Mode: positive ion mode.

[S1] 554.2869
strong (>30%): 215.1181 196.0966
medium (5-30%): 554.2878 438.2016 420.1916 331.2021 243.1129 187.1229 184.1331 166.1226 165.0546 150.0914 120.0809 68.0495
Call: C30H40N3O7+; most likely C30H39N3O7 as [M+H]+. No structure assigned. Likely class: Carboxylic acids and derivatives. Retention 3.7 min.
Peaks:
  68.0495 C4H6N+
  120.0809 C8H10N+
  150.0914 C9H12NO+
  165.0546 C9H9O3+
  166.1226 C10H16NO+
  184.1331 C10H18NO2+
  187.1229 C12H15N2+
  196.0966 C10H14NO3+
  215.1181 C13H15N2O+
  243.1129 C14H15N2O2+
  331.2021 C19H27N2O3+
  420.1916 C24H26N3O4+
  438.2016 C24H28N3O5+
  554.2878 C30H40N3O7+ precursor

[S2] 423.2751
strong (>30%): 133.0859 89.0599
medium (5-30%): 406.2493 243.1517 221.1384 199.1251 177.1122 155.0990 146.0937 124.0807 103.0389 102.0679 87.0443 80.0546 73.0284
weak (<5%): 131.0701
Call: No confident match or formula. Retention 3.9 min.

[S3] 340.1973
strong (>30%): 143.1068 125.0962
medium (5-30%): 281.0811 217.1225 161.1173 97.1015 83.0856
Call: C14H30NO8+; most likely C14H26O8 as [M+NH4]+. No structure assigned. Likely class: Fatty Acyls. Retention 3.4 min.
Peaks:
  83.0856 C6H11+
  97.1015 C7H13+
  125.0962 C8H13O+
  143.1068 C8H15O2+
  161.1173 C8H17O3+

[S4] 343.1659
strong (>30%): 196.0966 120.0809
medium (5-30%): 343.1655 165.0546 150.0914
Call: C19H23N2O4+; most likely C19H22N2O4 as [M+H]+. No structure assigned. Likely class: Carboxylic acids and derivatives. Retention 3.3 min.
Peaks:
  120.0809 C8H10N+
  150.0914 C9H12NO+
  165.0546 C9H9O3+
  196.0966 C10H14NO3+
  343.1655 C19H23N2O4+ precursor
Candidates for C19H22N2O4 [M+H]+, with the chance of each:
  CN(C(=O)C(N)Cc1ccccc1)C(Cc1ccc(O)cc1)C(=O)O (in silico): 13%
  other: 87%

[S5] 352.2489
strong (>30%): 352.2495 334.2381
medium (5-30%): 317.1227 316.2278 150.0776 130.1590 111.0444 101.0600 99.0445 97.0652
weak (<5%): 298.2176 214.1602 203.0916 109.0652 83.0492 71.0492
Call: C20H34NO4+; most likely C20H33NO4 as [M+H]+. No structure assigned. Retention 3.5 min.
Peaks:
  71.0492 C4H7O+
  83.0492 C5H7O+
  97.0652 C6H9O+
  99.0445 C5H7O2+
  101.0600 C5H9O2+
  109.0652 C7H9O+
  111.0444 C6H7O2+
  130.1590 C8H20N+
  298.2176 C20H28NO+
  316.2278 C20H30NO2+
  334.2381 C20H32NO3+
  352.2495 C20H34NO4+ precursor

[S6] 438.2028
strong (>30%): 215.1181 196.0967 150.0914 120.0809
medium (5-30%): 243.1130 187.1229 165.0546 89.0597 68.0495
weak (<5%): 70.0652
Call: C24H28N3O5+; most likely C24H27N3O5 as [M+H]+. No structure assigned. Likely class: Carboxylic acids and derivatives. Retention 3.6 min.
Peaks:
  68.0495 C4H6N+
  70.0652 C4H8N+
  120.0809 C8H10N+
  150.0914 C9H12NO+
  165.0546 C9H9O3+
  187.1229 C12H15N2+
  196.0967 C10H14NO3+
  215.1181 C13H15N2O+
  243.1130 C14H15N2O2+

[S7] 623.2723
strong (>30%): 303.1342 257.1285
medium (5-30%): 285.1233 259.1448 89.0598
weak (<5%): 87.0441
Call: Unknown. Retention 4.1 min.

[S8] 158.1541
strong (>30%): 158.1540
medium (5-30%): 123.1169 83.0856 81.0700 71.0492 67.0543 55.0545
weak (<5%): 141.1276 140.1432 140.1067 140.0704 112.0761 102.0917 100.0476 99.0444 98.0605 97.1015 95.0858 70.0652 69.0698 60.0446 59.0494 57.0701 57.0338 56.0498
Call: C9H20NO+; most likely C9H19NO as [M+H]+. No structure assigned. Retention 3.8 min.
Peaks:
  55.0545 C4H7+
  56.0498 C3H6N+
  57.0338 C3H5O+
  57.0701 C4H9+
  59.0494 C3H7O+
  60.0446 C2H6NO+
  67.0543 C5H7+
  69.0698 C5H9+
  70.0652 C4H8N+
  71.0492 C4H7O+
  81.0700 C6H9+
  83.0856 C6H11+
  95.0858 C7H11+
  97.1015 C7H13+
  102.0917 C5H12NO+
  123.1169 C9H15+
  140.1432 C9H18N+
  141.1276 C9H17O+
  158.1540 C9H20NO+ precursor

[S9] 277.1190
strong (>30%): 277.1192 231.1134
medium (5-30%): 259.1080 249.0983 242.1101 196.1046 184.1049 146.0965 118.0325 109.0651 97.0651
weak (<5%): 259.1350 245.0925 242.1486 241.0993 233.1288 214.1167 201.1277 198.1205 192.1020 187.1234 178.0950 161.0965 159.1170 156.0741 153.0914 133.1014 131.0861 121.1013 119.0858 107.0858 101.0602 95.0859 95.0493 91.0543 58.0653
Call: C14H17N2O4+; most likely C14H16N2O4 as [M+H]+. No structure assigned. Retention 3.3 min.
Peaks:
  58.0653 C3H8N+
  91.0543 C7H7+
  95.0493 C6H7O+
  95.0859 C7H11+
  97.0651 C6H9O+
  101.0602 C5H9O2+
  107.0858 C8H11+
  109.0651 C7H9O+
  119.0858 C9H11+
  121.1013 C9H13+
  131.0861 C10H11+
  133.1014 C10H13+
  146.0965 C10H12N+
  153.0914 C9H13O2+
  159.1170 C12H15+
  161.0965 C11H13O+
  187.1234 C12H15N2+
  192.1020 C11H14NO2+
  231.1134 C13H15N2O2+
  233.1288 C13H17N2O2+
  245.0925 C13H13N2O3+
  249.0983 C13H15NO4+•
  259.1080 C14H15N2O3+
  277.1192 C14H17N2O4+ precursor

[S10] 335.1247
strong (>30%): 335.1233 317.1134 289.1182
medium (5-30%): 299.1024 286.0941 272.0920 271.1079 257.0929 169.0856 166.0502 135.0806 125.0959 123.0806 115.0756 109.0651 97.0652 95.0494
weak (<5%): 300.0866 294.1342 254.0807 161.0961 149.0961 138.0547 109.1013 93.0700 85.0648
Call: C16H19N2O6+; most likely C16H18N2O6 as [M+H]+. No structure assigned. Retention 3.3 min.
Peaks:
  85.0648 C5H9O+
  93.0700 C7H9+
  95.0494 C6H7O+
  97.0652 C6H9O+
  109.0651 C7H9O+
  109.1013 C8H13+
  115.0756 C6H11O2+
  123.0806 C8H11O+
  125.0959 C8H13O+
  135.0806 C9H11O+
  138.0547 C7H8NO2+
  149.0961 C10H13O+
  161.0961 C11H13O+
  166.0502 C8H8NO3+
  169.0856 C9H13O3+
  254.0807 C15H12NO3+
  257.0929 C14H13N2O3+
  271.1079 C15H15N2O3+
  272.0920 C15H14NO4+
  289.1182 C15H17N2O4+
  299.1024 C16H15N2O4+
  300.0866 C16H14NO5+
  317.1134 C16H17N2O5+
  335.1233 C16H19N2O6+ precursor

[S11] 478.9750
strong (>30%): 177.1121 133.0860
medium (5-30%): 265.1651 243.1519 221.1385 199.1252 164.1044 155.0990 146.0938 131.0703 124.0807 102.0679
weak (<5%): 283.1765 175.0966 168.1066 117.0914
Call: Unknown. Retention 4.4 min.

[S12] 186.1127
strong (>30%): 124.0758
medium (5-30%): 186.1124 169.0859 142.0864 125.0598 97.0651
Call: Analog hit: pantothenic acid | CC(C)(CO)C(O)C(=O)NCCC(=O)O | [M+H-2H2O]+ | delta +2.0157 | +H2. That gives C9H16NO3+. The link is tentative. Retention 3.3 min.
Peaks:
  97.0651 C6H9O+
  124.0758 C7H10NO+
  142.0864 C7H12NO2+
  186.1124 C9H16NO3+ precursor

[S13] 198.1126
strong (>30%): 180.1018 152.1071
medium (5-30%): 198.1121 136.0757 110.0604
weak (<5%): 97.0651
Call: C10H16NO3+; most likely C10H15NO3 as [M+H]+. No structure assigned. Retention 3.3 min.
Peaks:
  97.0651 C6H9O+
  110.0604 C6H8NO+
  136.0757 C8H10NO+
  152.1071 C9H14NO+
  180.1018 C10H14NO2+
  198.1121 C10H16NO3+ precursor

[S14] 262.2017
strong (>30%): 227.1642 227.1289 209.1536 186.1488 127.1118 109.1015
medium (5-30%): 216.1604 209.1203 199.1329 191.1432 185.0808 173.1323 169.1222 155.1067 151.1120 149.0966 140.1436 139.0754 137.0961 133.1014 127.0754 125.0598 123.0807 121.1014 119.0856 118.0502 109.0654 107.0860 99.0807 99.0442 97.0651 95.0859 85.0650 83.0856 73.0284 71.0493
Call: Composition C13H28NO4+; not identified further. Retention 3.9 min.
Peaks:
  71.0493 C4H7O+
  73.0284 C3H5O2+
  83.0856 C6H11+
  85.0650 C5H9O+
  95.0859 C7H11+
  97.0651 C6H9O+
  99.0442 C5H7O2+
  99.0807 C6H11O+
  107.0860 C8H11+
  109.0654 C7H9O+
  109.1015 C8H13+
  119.0856 C9H11+
  121.1014 C9H13+
  123.0807 C8H11O+
  125.0598 C7H9O2+
  127.0754 C7H11O2+
  127.1118 C8H15O+
  133.1014 C10H13+
  137.0961 C9H13O+
  139.0754 C8H11O2+
  149.0966 C10H13O+
  151.1120 C10H15O+
  169.1222 C10H17O2+
  173.1323 C13H17+
  186.1488 C10H20NO2+
  191.1432 C13H19O+
  199.1329 C11H19O3+
  209.1536 C13H21O2+
  216.1604 C11H22NO3+
  227.1642 C13H23O3+

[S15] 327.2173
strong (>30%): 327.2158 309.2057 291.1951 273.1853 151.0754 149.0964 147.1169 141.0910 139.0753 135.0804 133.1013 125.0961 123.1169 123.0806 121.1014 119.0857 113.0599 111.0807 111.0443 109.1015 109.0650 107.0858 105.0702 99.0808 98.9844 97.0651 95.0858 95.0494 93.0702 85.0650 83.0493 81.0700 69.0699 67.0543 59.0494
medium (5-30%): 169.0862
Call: Composition C18H31O5+; not identified further. Retention 4.4 min.
Peaks:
  59.0494 C3H7O+
  67.0543 C5H7+
  69.0699 C5H9+
  81.0700 C6H9+
  83.0493 C5H7O+
  85.0650 C5H9O+
  93.0702 C7H9+
  95.0494 C6H7O+
  95.0858 C7H11+
  97.0651 C6H9O+
  99.0808 C6H11O+
  105.0702 C8H9+
  107.0858 C8H11+
  109.0650 C7H9O+
  109.1015 C8H13+
  111.0443 C6H7O2+
  111.0807 C7H11O+
  113.0599 C6H9O2+
  119.0857 C9H11+
  121.1014 C9H13+
  123.0806 C8H11O+
  123.1169 C9H15+
  125.0961 C8H13O+
  133.1013 C10H13+
  135.0804 C9H11O+
  139.0753 C8H11O2+
  141.0910 C8H13O2+
  147.1169 C11H15+
  149.0964 C10H13O+
  151.0754 C9H11O2+
  169.0862 C9H13O3+
  273.1853 C18H25O2+
  291.1951 C18H27O3+
  309.2057 C18H29O4+
  327.2158 C18H31O5+ precursor

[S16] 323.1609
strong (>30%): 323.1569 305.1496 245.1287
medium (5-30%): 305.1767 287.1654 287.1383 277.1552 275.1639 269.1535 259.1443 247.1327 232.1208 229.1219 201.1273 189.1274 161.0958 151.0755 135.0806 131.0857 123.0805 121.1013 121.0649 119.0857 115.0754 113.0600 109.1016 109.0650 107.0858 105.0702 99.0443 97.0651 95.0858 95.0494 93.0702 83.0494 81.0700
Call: Ion formula probably C16H23N2O5+. Retention 3.7 min.
Peaks:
  81.0700 C6H9+
  83.0494 C5H7O+
  93.0702 C7H9+
  95.0494 C6H7O+
  95.0858 C7H11+
  97.0651 C6H9O+
  99.0443 C5H7O2+
  105.0702 C8H9+
  107.0858 C8H11+
  109.0650 C7H9O+
  109.1016 C8H13+
  113.0600 C6H9O2+
  115.0754 C6H11O2+
  119.0857 C9H11+
  121.0649 C8H9O+
  121.1013 C9H13+
  123.0805 C8H11O+
  131.0857 C10H11+
  135.0806 C9H11O+
  151.0755 C9H11O2+
  161.0958 C11H13O+
  189.1274 C13H17O+
  201.1273 C14H17O+
  229.1219 C15H17O2+
  232.1208 C13H16N2O2+•
  245.1287 C14H17N2O2+
  247.1327 C15H19O3+
  259.1443 C15H19N2O2+
  277.1552 C15H21N2O3+
  287.1383 C16H19N2O3+
  305.1496 C16H21N2O4+
  323.1569 C16H23N2O5+ precursor

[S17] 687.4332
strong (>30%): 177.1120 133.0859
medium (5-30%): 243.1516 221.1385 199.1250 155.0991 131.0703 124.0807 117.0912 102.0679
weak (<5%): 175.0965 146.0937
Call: Unknown. Retention 4.3 min.

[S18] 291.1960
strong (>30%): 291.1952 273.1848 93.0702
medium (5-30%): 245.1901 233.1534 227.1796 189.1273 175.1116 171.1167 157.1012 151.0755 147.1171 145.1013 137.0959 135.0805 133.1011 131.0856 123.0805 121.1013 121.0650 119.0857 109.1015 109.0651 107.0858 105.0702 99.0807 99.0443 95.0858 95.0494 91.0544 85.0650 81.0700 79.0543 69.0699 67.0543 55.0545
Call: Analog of FA 18:4; mass difference +13.9793, +O -H2. Formula C18H26O3, [M+H]+. The link is tentative. Possibly an in-source product of S15. Retention 4.4 min.
Peaks:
  55.0545 C4H7+
  67.0543 C5H7+
  69.0699 C5H9+
  79.0543 C6H7+
  81.0700 C6H9+
  85.0650 C5H9O+
  91.0544 C7H7+
  93.0702 C7H9+
  95.0494 C6H7O+
  95.0858 C7H11+
  99.0807 C6H11O+
  105.0702 C8H9+
  107.0858 C8H11+
  109.0651 C7H9O+
  109.1015 C8H13+
  119.0857 C9H11+
  121.0650 C8H9O+
  121.1013 C9H13+
  123.0805 C8H11O+
  131.0856 C10H11+
  133.1011 C10H13+
  135.0805 C9H11O+
  137.0959 C9H13O+
  145.1013 C11H13+
  147.1171 C11H15+
  157.1012 C12H13+
  171.1167 C13H15+
  175.1116 C12H15O+
  189.1273 C13H17O+
  273.1848 C18H25O2+
  291.1952 C18H27O3+ precursor

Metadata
Species named by the depositors: Cyanobacteria
Mass spectrometer: Q Exactive
Study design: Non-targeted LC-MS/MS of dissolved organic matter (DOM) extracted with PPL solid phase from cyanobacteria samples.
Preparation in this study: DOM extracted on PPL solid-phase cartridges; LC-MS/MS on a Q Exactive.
Extract: PPL solid phase extraction
Material: dissolved organic matter PPL extract
Dataset: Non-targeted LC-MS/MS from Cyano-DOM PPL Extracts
